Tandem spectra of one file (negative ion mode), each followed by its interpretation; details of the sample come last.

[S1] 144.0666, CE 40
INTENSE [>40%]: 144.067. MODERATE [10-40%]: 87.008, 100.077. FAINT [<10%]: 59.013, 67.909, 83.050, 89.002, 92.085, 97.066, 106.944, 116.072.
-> Likely formula C6H11NO3 ([M-H]-, ion C6H10NO3-). Elutes at 406 s.
Fragment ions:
59.013 C2H3O2- (C4H7NO lost)
83.050 C5H7O- (CH3NO2 lost)
87.008 C3H3O3- (C3H7N lost)
100.077 C5H10NO- (CO2 lost)
116.072 C5H10NO2- (CO lost)
144.067 C6H10NO3- (precursor)
Structure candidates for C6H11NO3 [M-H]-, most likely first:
0.22 4-amino-2-oxohexanoic acid, CCC(N)CC(=O)C(=O)O
0.78 none of these

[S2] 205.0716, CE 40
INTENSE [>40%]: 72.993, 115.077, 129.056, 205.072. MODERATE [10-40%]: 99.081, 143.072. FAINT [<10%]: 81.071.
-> Likely formula C8H14O6 ([M-H]-, ion C8H13O6-). Elutes at 406 s.
Fragment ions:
72.993 C2HO3- (C6H12O3 lost)
81.071 C6H9- (C2H4O6 lost)
99.081 C6H11O- (C2H2O5 lost)
115.077 C6H11O2- (C2H2O4 lost)
129.056 C6H9O3- (C2H4O3 lost)
143.072 C7H11O3- (CH2O3 lost)
205.072 C8H13O6- (precursor)

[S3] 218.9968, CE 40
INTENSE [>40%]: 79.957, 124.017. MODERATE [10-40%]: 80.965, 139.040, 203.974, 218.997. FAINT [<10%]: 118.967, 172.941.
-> Likely formula C7H8O6S ([M-H]-, ion C7H7O6S-). Elutes at 409 s.
Fragment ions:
80.965 HO3S- (C7H6O3 lost)
124.017 C6H4O3-•
139.040 C7H7O3- (SO3 lost)
203.974 C6H4O6S-•
218.997 C7H7O6S- (precursor)
Structure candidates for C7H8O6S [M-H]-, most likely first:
0.13 COc1cc(OS(=O)(=O)O)ccc1O (in silico)
0.09 (4-hydroxy-2-methoxyphenyl) hydrogen sulfate, COc1cc(O)ccc1OS(=O)(=O)O
0.06 2-methylpyrogallol sulfate, COc1c(O)cccc1OS(=O)(=O)O
0.72 none of these

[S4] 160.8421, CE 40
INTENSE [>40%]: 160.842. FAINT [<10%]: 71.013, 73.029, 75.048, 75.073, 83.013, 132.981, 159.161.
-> No confident match or formula. Elutes at 410 s.

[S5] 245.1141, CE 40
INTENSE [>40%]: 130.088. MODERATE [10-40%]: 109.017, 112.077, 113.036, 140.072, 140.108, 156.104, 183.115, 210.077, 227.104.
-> Likely formula C10H18N2O5 ([M-H]-, ion C10H17N2O5-). Elutes at 411 s.
Fragment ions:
109.017 C5H3NO2-•
112.077 C6H10NO- (C4H7NO4 lost)
113.036 C4H5N2O2- (C6H12O3 lost)
130.088 C6H12NO2- (C4H5NO3 lost)
140.072 C7H10NO2- (C3H7NO3 lost)
140.108 C8H14NO- (C2H3NO4 lost)
156.104 C8H14NO2- (C2H3NO3 lost)
183.115 C9H15N2O2- (CH2O3 lost)
210.077 C10H12NO4- (H2O + NH3 lost)
227.104 C10H15N2O4- (H2O lost)
Structure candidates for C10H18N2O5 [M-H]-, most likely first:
0.16 aspartylleucine, CC(C)CC(NC(=O)C(N)CC(=O)O)C(=O)O
0.14 Asp-Ile, CCC(C)C(NC(=O)C(N)CC(=O)O)C(=O)O
0.70 none of these

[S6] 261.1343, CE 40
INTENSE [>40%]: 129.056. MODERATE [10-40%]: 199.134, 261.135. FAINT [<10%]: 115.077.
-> Likely formula C12H22O6 ([M-H]-, ion C12H21O6-). Elutes at 412 s.
Fragment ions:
115.077 C6H11O2- (C6H10O4 lost)
129.056 C6H9O3- (C6H12O3 lost)
199.134 C11H19O3- (CH2O3 lost)
261.135 C12H21O6- (precursor)
Structure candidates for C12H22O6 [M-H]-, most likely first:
0.11 2,3-dihydroxy-2,3-bis(2-methylpropyl)butanedioic acid, CC(C)CC(O)(C(=O)O)C(O)(CC(C)C)C(=O)O
0.11 2,3-dibutyl-2,3-dihydroxybutanedioic acid, CCCCC(O)(C(=O)O)C(O)(CCCC)C(=O)O
0.04 2,3-di(butan-2-yl)-2,3-dihydroxybutanedioic acid, CCC(C)C(O)(C(=O)O)C(O)(C(=O)O)C(C)CC
0.74 none of these

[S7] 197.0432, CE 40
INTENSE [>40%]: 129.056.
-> Composition C7H10NaO5-; not identified further. This ion alone may not settle the call. Elutes at 412 s.
Fragment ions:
129.056 C6H9O3- (CHNaO2 lost)

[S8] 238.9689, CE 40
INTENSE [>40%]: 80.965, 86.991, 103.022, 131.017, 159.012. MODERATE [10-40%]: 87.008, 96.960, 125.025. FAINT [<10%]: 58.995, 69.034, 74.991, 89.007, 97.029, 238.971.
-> Likely formula C6H8O6S2 ([M-H]-, ion C6H7O6S2-). Elutes at 414 s.
Fragment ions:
58.995 C2H3S- (C4H4O6S lost)
69.034 C4H5O- (C2H2O5S2 lost)
74.991 C2H3OS- (C4H4O5S lost)
80.965 HO3S- (C6H6O3S lost)
86.991 C3H3OS- (C3H4O5S lost)
87.008 C3H3O3- (C3H4O3S2 lost)
89.007 C3H5OS- (C3H2O5S lost)
96.960 HO4S- (C6H6O2S lost)
97.029 C5H5O2- (CH2O4S2 lost)
103.022 C4H7OS- (C2O5S lost)
125.025 C6H5O3- (H2O3S2 lost)
131.017 C5H7O2S- (CO4S lost)
159.012 C6H7O3S- (SO3 lost)
238.971 C6H7O6S2- (precursor)

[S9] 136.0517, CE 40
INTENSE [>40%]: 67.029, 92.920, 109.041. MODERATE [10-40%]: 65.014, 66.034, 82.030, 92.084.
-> Composition C6H6N3O-; not identified further. Elutes at 421 s.
Fragment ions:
65.014 C3HN2- (C3H5NO lost)
66.034 C4H4N- (C2H2N2O lost)
67.029 C3H3N2- (C3H3NO lost)
82.030 C4H4NO- (C2H2N2 lost)
109.041 C5H5N2O- (HCN lost)

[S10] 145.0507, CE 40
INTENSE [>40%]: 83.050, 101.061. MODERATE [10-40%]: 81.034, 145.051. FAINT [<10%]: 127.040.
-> Composition C6H9O4-; not identified further. Elutes at 423 s.
Fragment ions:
81.034 C5H5O- (CH2O2 + H2O lost)
83.050 C5H7O- (CH2O3 lost)
101.061 C5H9O2- (CO2 lost)
127.040 C6H7O3- (H2O lost)
145.051 C6H9O4- (precursor)

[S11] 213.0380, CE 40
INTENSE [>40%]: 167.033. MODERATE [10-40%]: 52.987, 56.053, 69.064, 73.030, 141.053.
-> Composition C7H10NaO6-; not identified further. This ion alone may not settle the call. Elutes at 424 s.
Fragment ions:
73.030 C3H5O2- (C4H5NaO4 lost)
141.053 C5H10NaO3- (C2O3 lost)
167.033 C6H8NaO4- (CH2O2 lost)

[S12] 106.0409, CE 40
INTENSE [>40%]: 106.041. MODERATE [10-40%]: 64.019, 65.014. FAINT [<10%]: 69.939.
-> Likely formula C5H5N3 ([M-H]-, ion C5H4N3-). Elutes at 425 s.
Fragment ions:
64.019 C4H2N- (CH2N2 lost)
65.014 C3HN2- (C2H3N lost)
106.041 C5H4N3- (precursor)
Structure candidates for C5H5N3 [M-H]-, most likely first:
0.11 5H-imidazo[1,2-b]pyrazole, c1cn2[nH]ccc2n1
0.89 none of these

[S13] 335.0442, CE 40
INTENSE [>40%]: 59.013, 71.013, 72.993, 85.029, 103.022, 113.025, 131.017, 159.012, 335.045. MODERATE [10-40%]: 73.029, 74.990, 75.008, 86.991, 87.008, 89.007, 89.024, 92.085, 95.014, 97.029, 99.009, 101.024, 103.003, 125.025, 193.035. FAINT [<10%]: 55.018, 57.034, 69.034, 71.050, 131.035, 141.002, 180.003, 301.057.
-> Likely formula C12H16O9S ([M-H]-, ion C12H15O9S-). Likely class: Organooxygen compounds. Elutes at 426 s.
Fragment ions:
55.018 C3H3O-
57.034 C3H5O-
59.013 C2H3O2-
69.034 C4H5O-
71.013 C3H3O2-
71.050 C4H7O-
72.993 C2HO3-
73.029 C3H5O2-
74.990 C2H3OS-
75.008 C2H3O3-
85.029 C4H5O2-
86.991 C3H3OS-
87.008 C3H3O3-
89.007 C3H5OS-
89.024 C3H5O3-
95.014 C5H3O2-
97.029 C5H5O2-
99.009 C4H3O3-
101.024 C4H5O3-
103.003 C3H3O4-
103.022 C4H7OS-
113.025 C5H5O3-
125.025 C6H5O3-
131.017 C5H7O2S-
131.035 C5H7O4-
141.002 C6H5O2S- (C6H10O7 lost)
159.012 C6H7O3S- (C6H8O6 lost)
193.035 C6H9O7- (C6H6O2S lost)
301.057 C12H13O9- (H2S lost)
335.045 C12H15O9S- (precursor)

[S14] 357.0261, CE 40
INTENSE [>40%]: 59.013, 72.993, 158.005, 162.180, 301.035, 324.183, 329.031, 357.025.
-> Likely formula C12H16O9S ([M+Na-2H]-, ion C12H14NaO9S-). This ion alone may not settle the call. Elutes at 426 s.
Fragment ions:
59.013 C2H3O2-
72.993 C2HO3-
158.005 C6H6O3S-•
329.031 C11H14NaO8S- (CO lost)
357.025 C12H14NaO9S- (precursor)

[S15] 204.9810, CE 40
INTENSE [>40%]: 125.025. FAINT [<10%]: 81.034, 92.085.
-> Composition C6H5O6S-; not identified further. Elutes at 429 s.
Fragment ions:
81.034 C5H5O- (CO5S lost)
125.025 C6H5O3- (SO3 lost)

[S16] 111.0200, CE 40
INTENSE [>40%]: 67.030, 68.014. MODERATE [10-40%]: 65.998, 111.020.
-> Composition C4H3N2O2-; not identified further. Elutes at 433 s.
Fragment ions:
65.998 C3NO- (CH3NO lost)
67.030 C3H3N2- (CO2 lost)
68.014 C3H2NO- (HNCO lost)
111.020 C4H3N2O2- (precursor)

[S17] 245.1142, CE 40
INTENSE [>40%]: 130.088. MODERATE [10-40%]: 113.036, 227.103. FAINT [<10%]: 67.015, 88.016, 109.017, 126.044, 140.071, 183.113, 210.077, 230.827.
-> Likely formula C10H18N2O5 ([M-H]-, ion C10H17N2O5-). Likely class: Carboxylic acids and derivatives. Elutes at 434 s.
Fragment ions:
113.036 C4H5N2O2- (C6H12O3 lost)
130.088 C6H12NO2- (C4H5NO3 lost)
140.071 C7H10NO2- (C3H7NO3 lost)
210.077 C10H12NO4- (H2O + NH3 lost)
227.103 C10H15N2O4- (H2O lost)
Structure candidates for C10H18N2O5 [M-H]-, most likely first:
0.16 aspartylleucine, CC(C)CC(NC(=O)C(N)CC(=O)O)C(=O)O
0.14 Asp-Ile, CCC(C)C(NC(=O)C(N)CC(=O)O)C(=O)O
0.70 none of these

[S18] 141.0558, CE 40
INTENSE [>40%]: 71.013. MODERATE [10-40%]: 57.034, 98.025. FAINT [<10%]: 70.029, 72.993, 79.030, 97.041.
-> Likely formula C7H10O3 ([M-H]-, ion C7H9O3-). Elutes at 435 s.
Fragment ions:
57.034 C3H5O- (C4H4O2 lost)
71.013 C3H3O2- (C4H6O lost)
72.993 C2HO3- (C5H8 lost)

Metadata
Sample origin: Canis lupus familiaris
Acquired on: Thermo Q Exactive Orbitrap
Preparation in this study: Serum (100 µL) precipitated with 8:1:1 acetonitrile:methanol:acetone, dried, reconstituted in 0.1% formic acid; reversed-phase C18-PFP UHPLC, Q Exactive Orbitrap, positive and negative ESI separate injections.
This injection: material: serum; chromatography: Reversed phase; ACE Excel 2 C18-PFP (100 x 2.1mm, 2um)
Project: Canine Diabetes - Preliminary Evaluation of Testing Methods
